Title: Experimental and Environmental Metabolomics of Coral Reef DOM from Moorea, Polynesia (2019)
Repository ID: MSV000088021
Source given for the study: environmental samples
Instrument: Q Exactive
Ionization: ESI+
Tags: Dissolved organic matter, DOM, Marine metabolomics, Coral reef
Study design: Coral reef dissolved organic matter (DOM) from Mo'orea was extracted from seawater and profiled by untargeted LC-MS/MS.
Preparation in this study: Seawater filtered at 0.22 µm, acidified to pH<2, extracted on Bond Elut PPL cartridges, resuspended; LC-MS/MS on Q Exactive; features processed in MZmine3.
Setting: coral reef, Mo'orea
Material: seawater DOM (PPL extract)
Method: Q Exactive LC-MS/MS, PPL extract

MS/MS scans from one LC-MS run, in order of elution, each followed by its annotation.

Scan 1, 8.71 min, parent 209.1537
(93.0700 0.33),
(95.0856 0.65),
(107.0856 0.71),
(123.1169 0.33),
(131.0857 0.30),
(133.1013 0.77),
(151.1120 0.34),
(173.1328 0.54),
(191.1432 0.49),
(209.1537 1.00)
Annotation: The ion is C13H21O2+.
Peak assignments: 209.1537 C13H21O2+ precursor; 191.1432 C13H19O+ loss of H2O; 173.1328 C13H17+ loss of 2 H2O; 151.1120 C10H15O+ loss of C3H6O; 131.0857 C10H11+ loss of C3H10O2; 123.1169 C9H15+ loss of C4H6O2; 107.0856 C8H11+; 95.0856 C7H11+; 93.0700 C7H9+

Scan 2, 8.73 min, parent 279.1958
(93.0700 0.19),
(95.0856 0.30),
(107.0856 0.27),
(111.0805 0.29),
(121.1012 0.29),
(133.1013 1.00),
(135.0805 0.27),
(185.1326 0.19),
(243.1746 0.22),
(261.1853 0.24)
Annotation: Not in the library, but it fragments like ilicic acid (C=C(C(=O)O)C1CCC2(C)CCCC(C)(O)C2C1) offset by +26.0157 = +C2H2. 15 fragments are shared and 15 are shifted. Formula C17H26O3, [M+H]+. The formula is firmer than the structure.
Peak assignments: 261.1853 C17H25O2+ loss of H2O; 243.1746 C17H23O+ loss of 2 H2O; 185.1326 C14H17+ loss of C3H10O3; 135.0805 C9H11O+; 111.0805 C7H11O+; 107.0856 C8H11+; 95.0856 C7H11+; 93.0700 C7H9+

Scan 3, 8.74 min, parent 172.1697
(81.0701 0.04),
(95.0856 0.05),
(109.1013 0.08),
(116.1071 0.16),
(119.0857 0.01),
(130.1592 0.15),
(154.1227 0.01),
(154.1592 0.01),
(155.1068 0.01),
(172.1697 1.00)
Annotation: C10H22NO+; most likely C10H21NO as [M+H]+. No structure assigned.
Structure candidates for C10H21NO [M+H]+, most likely first: N,N-Dibutylacetamide, CCCCN(CCCC)C(C)=O (14%); none of these (86%)
Peak assignments: 172.1697 C10H22NO+ precursor; 154.1592 C10H20N+ loss of H2O; 130.1592 C8H20N+ loss of C2H2O; 116.1071 C6H14NO+ loss of C4H8; 109.1013 C8H13+ loss of C2H9NO; 95.0856 C7H11+ loss of C3H11NO; 81.0701 C6H9+ loss of C4H13NO

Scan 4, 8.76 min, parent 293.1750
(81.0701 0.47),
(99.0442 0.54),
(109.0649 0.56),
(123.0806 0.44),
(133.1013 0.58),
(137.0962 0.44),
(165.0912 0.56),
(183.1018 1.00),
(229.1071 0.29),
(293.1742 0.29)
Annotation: The ion is C17H25O4+.
Peak assignments: 293.1742 C17H25O4+ precursor; 183.1018 C10H15O3+; 165.0912 C10H13O2+; 137.0962 C9H13O+; 109.0649 C7H9O+; 99.0442 C5H7O2+; 81.0701 C6H9+

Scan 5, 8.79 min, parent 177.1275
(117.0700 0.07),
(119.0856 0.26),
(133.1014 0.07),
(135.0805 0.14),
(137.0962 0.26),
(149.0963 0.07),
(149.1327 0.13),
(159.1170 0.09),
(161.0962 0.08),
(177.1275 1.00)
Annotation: The ion is C12H17O+.
Peak assignments: 177.1275 C12H17O+ precursor; 161.0962 C11H13O+ loss of CH4; 159.1170 C12H15+ loss of H2O; 149.1327 C11H17+ loss of CO; 149.0963 C10H13O+ loss of C2H4; 137.0962 C9H13O+ loss of C3H4; 135.0805 C9H11O+ loss of C3H6; 119.0856 C9H11+ loss of C3H6O; 117.0700 C9H9+ loss of C3H8O

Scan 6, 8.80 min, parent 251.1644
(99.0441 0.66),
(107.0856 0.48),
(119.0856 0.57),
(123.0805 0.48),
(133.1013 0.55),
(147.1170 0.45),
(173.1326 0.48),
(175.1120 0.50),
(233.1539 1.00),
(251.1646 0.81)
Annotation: The ion is C15H23O3+.
Peak assignments: 251.1646 C15H23O3+ precursor; 233.1539 C15H21O2+ loss of H2O; 175.1120 C12H15O+ loss of C3H8O2; 173.1326 C13H17+ loss of C2H6O3; 147.1170 C11H15+; 119.0856 C9H11+; 107.0856 C8H11+; 99.0441 C5H7O2+

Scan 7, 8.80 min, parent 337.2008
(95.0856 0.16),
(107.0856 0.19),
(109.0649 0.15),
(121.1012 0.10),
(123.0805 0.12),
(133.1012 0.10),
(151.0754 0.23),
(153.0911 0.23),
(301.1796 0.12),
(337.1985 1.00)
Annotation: Not annotated.

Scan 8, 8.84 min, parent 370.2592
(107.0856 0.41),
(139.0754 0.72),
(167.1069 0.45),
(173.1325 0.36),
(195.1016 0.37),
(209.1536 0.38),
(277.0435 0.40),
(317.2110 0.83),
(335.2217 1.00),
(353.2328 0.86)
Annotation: C20H36NO5+; most likely C20H32O5 as [M+NH4]+. No structure assigned.
Peak assignments: 353.2328 C20H33O5+ loss of NH3; 335.2217 C20H31O4+ loss of H2O + NH3; 317.2110 C20H29O3+ loss of 2 H2O + NH3; 209.1536 C13H21O2+; 195.1016 C11H15O3+; 173.1325 C13H17+; 167.1069 C10H15O2+; 139.0754 C8H11O2+; 107.0856 C8H11+
